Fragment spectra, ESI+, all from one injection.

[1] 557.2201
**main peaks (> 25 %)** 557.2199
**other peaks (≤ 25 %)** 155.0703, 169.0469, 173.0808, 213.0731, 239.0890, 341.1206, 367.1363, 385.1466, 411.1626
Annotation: Likely formula C24H38O13 ([M+Na]+, ion C24H38NaO13+). Class: Carboxylic acids and derivatives. Eluted at 7.3 min.
Annotated peaks: 155.0703 C8H11O3+ | 169.0469 C6H10NaO4+ | 173.0808 C8H13O4+ | 213.0731 C8H14NaO5+ | 239.0890 C10H16NaO5+ | 341.1206 C14H22NaO8+ | 367.1363 C16H24NaO8+ | 385.1466 C16H26NaO9+ | 411.1626 C18H28NaO9+ | 557.2199 C24H38NaO13+ precursor
Candidates for C24H38O13 [M+Na]+, with the chance of each: O=C(O)CCCCC(=O)OCCOC(=O)CCCCC(=O)OCCOC(=O)CCCCC(=O)OCCO (in silico): 17% | something else: 83%

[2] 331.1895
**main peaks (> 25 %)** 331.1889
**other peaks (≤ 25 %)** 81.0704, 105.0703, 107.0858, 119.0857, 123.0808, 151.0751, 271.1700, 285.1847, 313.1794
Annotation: Unassigned. Eluted at 7.5 min.

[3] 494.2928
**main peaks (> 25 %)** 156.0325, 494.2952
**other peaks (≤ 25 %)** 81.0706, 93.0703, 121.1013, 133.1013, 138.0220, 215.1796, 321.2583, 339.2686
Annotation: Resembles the [M+H-2H2O]+ spectrum of Taurochenodeoxycholic acid (CC(CCC(=O)NCCS(=O)(=O)O)C1CCC2C3C(O)CC4CC(O)CCC4(C)C3CCC12C, m/z 464.2829); the precursor differs by +CH2O. (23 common, 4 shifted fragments) Ion formula C27H44NO5S+. The formula is firmer than the structure. Eluted at 7.5 min.
Annotated peaks: 81.0706 C6H9+ | 93.0703 C7H9+ | 138.0220 C3H8NO3S+ | 156.0325 C3H10NO4S+ | 215.1796 C16H23+ | 321.2583 C24H33+ | 494.2952 C27H44NO5S+ precursor

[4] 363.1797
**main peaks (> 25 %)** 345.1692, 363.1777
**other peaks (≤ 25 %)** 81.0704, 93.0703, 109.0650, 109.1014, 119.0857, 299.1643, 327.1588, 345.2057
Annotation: Not annotated. Eluted at 7.1 min.

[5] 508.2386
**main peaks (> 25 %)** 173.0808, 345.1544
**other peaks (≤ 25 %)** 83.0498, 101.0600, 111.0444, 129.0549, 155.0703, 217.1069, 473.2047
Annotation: Likely formula C22H34O12 ([M+NH4]+, ion C22H38NO12+). Eluted at 7.2 min.
Annotated peaks: 111.0444 C6H7O2+ | 155.0703 C8H11O3+ | 173.0808 C8H13O4+ | 217.1069 C10H17O5+ | 345.1544 C16H25O8+
Candidates for C22H34O12 [M+NH4]+, with the chance of each: O=C(O)CCCCC(=O)OCCOC(=O)CCCCC(=O)OCCOC(=O)CCCCC(=O)O (in silico): 19% | bis[2-[2-(4-oxobutanoyloxy)ethoxy]ethyl] hexanedioate, O=CCCC(=O)OCCOCCOC(=O)CCCCC(=O)OCCOCCOC(=O)CCC=O: 3% | something else: 78%

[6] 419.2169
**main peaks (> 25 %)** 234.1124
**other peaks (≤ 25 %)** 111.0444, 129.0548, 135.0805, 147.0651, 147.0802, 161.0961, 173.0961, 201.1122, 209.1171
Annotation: Likely formula C22H27NO6 ([M+NH4]+, ion C22H31N2O6+). Eluted at 7.4 min.
Annotated peaks: 111.0444 C6H7O2+ | 129.0548 C6H9O3+ | 147.0651 C6H11O4+ | 161.0961 C11H13O+ | 173.0961 C12H13O+ | 201.1122 C10H17O4+ | 209.1171 C12H17O3+ | 234.1124 C13H16NO3+
Candidates for C22H27NO6 [M+NH4]+, with the chance of each: CC(C)(c1ccc(OCC(O)CO)cc1)c1ccc(OCC2CNC(=O)O2)cc1 (in silico): 19% | something else: 81%

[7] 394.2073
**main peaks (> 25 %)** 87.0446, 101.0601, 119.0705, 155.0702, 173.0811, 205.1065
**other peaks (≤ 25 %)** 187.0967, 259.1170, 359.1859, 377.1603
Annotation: Likely formula C17H28O9 ([M+NH4]+, ion C17H32NO9+). Eluted at 7.5 min.
Annotated peaks: 87.0446 C4H7O2+ | 101.0601 C5H9O2+ | 119.0705 C5H11O3+ | 155.0702 C8H11O3+ | 173.0811 C8H13O4+ | 187.0967 C9H15O4+ | 205.1065 C9H17O5+

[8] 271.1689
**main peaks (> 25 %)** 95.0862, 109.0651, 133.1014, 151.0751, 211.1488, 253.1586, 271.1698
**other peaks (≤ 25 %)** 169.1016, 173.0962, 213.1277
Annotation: The ion is C18H23O2+. Eluted at 7.6 min.
Annotated peaks: 95.0862 C7H11+ | 109.0651 C7H9O+ | 151.0751 C9H11O2+ | 169.1016 C13H13+ | 173.0962 C12H13O+ | 211.1488 C16H19+ | 213.1277 C15H17O+ | 253.1586 C18H21O+ | 271.1698 C18H23O2+ precursor

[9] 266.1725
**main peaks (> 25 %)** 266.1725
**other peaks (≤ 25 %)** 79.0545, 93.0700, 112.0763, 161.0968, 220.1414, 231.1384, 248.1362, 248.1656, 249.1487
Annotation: Likely formula C13H25NO3 ([M+Na]+, ion C13H25NNaO3+). This ion alone may not settle the call. Eluted at 7.4 min.
Annotated peaks: 79.0545 C6H7+ | 93.0700 C7H9+ | 112.0763 C6H10NO+ | 161.0968 C11H13O+ | 266.1725 C13H25NNaO3+ precursor

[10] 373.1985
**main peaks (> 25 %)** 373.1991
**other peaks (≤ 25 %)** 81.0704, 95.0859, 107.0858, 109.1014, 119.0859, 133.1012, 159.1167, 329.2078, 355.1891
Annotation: Likely formula C20H30O5 ([M+Na]+, ion C20H30NaO5+). Eluted at 7.6 min.
Annotated peaks: 81.0704 C6H9+ | 95.0859 C7H11+ | 107.0858 C8H11+ | 109.1014 C8H13+ | 119.0859 C9H11+ | 355.1891 C20H28NaO4+ | 373.1991 C20H30NaO5+ precursor

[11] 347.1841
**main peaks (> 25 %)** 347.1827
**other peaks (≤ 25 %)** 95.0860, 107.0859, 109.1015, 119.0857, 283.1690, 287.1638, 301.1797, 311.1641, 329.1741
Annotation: Unassigned. Eluted at 7.1 min.

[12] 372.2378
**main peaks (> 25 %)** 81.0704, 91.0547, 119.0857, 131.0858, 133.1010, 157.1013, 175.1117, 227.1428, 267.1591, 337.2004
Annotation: Likely formula C19H30O6 ([M+NH4]+, ion C19H34NO6+). Eluted at 7.2 min.
Annotated peaks: 81.0704 C6H9+ | 91.0547 C7H7+ | 119.0857 C9H11+ | 131.0858 C10H11+ | 157.1013 C12H13+ | 175.1117 C12H15O+ | 227.1428 C16H19O+ | 267.1591 C15H23O4+ | 337.2004 C19H29O5+

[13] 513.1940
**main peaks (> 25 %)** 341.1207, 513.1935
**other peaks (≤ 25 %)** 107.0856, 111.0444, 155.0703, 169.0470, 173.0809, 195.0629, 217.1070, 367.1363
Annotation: Likely formula C22H34O12 ([M+Na]+, ion C22H34NaO12+). Eluted at 7.2 min.
Annotated peaks: 111.0444 C6H7O2+ | 155.0703 C8H11O3+ | 169.0470 C6H10NaO4+ | 173.0809 C8H13O4+ | 195.0629 C8H12NaO4+ | 341.1207 C14H22NaO8+ | 367.1363 C16H24NaO8+ | 513.1935 C22H34NaO12+ precursor
Candidates for C22H34O12 [M+Na]+, with the chance of each: O=C(O)CCCCC(=O)OCCOC(=O)CCCCC(=O)OCCOC(=O)CCCCC(=O)O (in silico): 17% | something else: 83%

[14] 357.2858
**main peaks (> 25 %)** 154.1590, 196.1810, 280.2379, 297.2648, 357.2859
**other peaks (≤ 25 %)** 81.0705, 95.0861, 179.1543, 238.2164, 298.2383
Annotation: Likely formula C18H36N4O3 ([M+H]+, ion C18H37N4O3+). Eluted at 7.2 min.
Annotated peaks: 81.0705 C6H9+ | 95.0861 C7H11+ | 154.1590 C10H20N+ | 179.1543 C11H19N2+ | 196.1810 C11H22N3+ | 238.2164 C15H28NO+ | 280.2379 C16H30N3O+ | 297.2648 C16H33N4O+ | 298.2383 C17H32NO3+ | 357.2859 C18H37N4O3+ precursor

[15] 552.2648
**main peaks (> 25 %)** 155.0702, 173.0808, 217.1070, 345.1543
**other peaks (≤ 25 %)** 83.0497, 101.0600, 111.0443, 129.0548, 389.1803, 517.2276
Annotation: Likely formula C24H38O13 ([M+NH4]+, ion C24H42NO13+). Eluted at 7.3 min.
Annotated peaks: 83.0497 C5H7O+ | 111.0443 C6H7O2+ | 155.0702 C8H11O3+ | 173.0808 C8H13O4+ | 217.1070 C10H17O5+ | 345.1543 C16H25O8+ | 389.1803 C18H29O9+ | 517.2276 C24H37O12+
Candidates for C24H38O13 [M+NH4]+, with the chance of each: O=C(O)CCCCC(=O)OCCOC(=O)CCCCC(=O)OCCOC(=O)CCCCC(=O)OCCO (in silico): 8% | O=C(O)CCCCC(=O)OCCOCCOC(=O)CCCCC(=O)OCCOC(=O)CCCCC(=O)O (in silico): 3% | something else: 89%

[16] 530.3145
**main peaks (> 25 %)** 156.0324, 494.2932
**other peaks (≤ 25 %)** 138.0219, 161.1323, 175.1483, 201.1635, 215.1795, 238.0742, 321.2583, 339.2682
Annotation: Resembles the [M+H]+ spectrum of Chenodeoxycholyl 1-Aminopropan-2-ol (CC(O)CNC(=O)CCC(C)C1CCC2C3C(O)CC4CC(O)CCC4(C)C3CCC12C, m/z 450.3578); the precursor differs by +O3S. 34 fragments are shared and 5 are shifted. Formula C27H47NO7S, [M+H]+. Treat the relationship as a lead only. Eluted at 7.4 min.
Annotated peaks: 138.0219 C3H8NO3S+ | 156.0324 C3H10NO4S+ | 161.1323 C12H17+ | 175.1483 C13H19+ | 201.1635 C15H21+ | 215.1795 C16H23+ | 238.0742 C8H16NO5S+ | 321.2583 C24H33+ | 339.2682 C24H35O+ | 494.2932 C27H44NO5S+

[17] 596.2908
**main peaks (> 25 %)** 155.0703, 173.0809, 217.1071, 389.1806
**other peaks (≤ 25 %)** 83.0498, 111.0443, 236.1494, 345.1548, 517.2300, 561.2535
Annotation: Likely formula C26H42O14 ([M+NH4]+, ion C26H46NO14+). Class: Carboxylic acids and derivatives. Eluted at 7.3 min.
Annotated peaks: 83.0498 C5H7O+ | 111.0443 C6H7O2+ | 155.0703 C8H11O3+ | 173.0809 C8H13O4+ | 217.1071 C10H17O5+ | 236.1494 C10H22NO5+ | 345.1548 C16H25O8+ | 389.1806 C18H29O9+ | 517.2300 C24H37O12+ | 561.2535 C26H41O13+
Candidates for C26H42O14 [M+NH4]+, with the chance of each: O=C(O)CCCCC(=O)OCCOCCOC(=O)CCCCC(=O)OCCOCCOC(=O)CCCCC(=O)O (in silico): 19% | something else: 81%

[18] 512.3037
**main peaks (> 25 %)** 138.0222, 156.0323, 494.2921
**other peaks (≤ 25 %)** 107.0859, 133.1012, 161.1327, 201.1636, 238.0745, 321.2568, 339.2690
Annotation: The ion is C27H46NO6S+. Class: Steroids and steroid derivatives. Eluted at 7.5 min.
Annotated peaks: 107.0859 C8H11+ | 138.0222 C3H8NO3S+ | 156.0323 C3H10NO4S+ | 161.1327 C12H17+ | 201.1636 C15H21+ | 238.0745 C8H16NO5S+ | 339.2690 C24H35O+

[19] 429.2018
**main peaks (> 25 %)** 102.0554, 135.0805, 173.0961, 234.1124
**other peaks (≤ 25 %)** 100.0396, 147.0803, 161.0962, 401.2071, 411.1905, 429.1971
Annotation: Likely formula C23H28N2O6 ([M+H]+, ion C23H29N2O6+). Eluted at 7.3 min.
Annotated peaks: 100.0396 C4H6NO2+ | 102.0554 C4H8NO2+ | 147.0803 C10H11O+ | 161.0962 C11H13O+ | 173.0961 C12H13O+ | 234.1124 C13H16NO3+ | 401.2071 C22H29N2O5+
Candidates for C23H28N2O6 [M+H]+, with the chance of each: CC(C)(c1ccc(OCC(O)CNC=O)cc1)c1ccc(OCC2CNC(=O)O2)cc1 (in silico): 15% | something else: 85%

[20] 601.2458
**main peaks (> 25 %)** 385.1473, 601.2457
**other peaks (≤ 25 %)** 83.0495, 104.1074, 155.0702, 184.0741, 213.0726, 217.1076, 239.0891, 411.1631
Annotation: Likely formula C26H42O14 ([M+Na]+, ion C26H42NaO14+). Eluted at 7.3 min.
Annotated peaks: 83.0495 C5H7O+ | 155.0702 C8H11O3+ | 217.1076 C10H17O5+ | 239.0891 C10H16NaO5+ | 385.1473 C16H26NaO9+ | 411.1631 C18H28NaO9+ | 601.2457 C26H42NaO14+ precursor
Candidates for C26H42O14 [M+Na]+, with the chance of each: O=C(O)CCCCC(=O)OCCOCCOC(=O)CCCCC(=O)OCCOCCOC(=O)CCCCC(=O)O (in silico): 9% | O=C(CCCCC(=O)OCCOC(=O)CCCCC(=O)OCCOC(=O)CCCCC(=O)OCCO)OCCO (in silico): 3% | something else: 88%

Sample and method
Source given for the study: environmental samples
Mass spectrometer: Q Exactive
Study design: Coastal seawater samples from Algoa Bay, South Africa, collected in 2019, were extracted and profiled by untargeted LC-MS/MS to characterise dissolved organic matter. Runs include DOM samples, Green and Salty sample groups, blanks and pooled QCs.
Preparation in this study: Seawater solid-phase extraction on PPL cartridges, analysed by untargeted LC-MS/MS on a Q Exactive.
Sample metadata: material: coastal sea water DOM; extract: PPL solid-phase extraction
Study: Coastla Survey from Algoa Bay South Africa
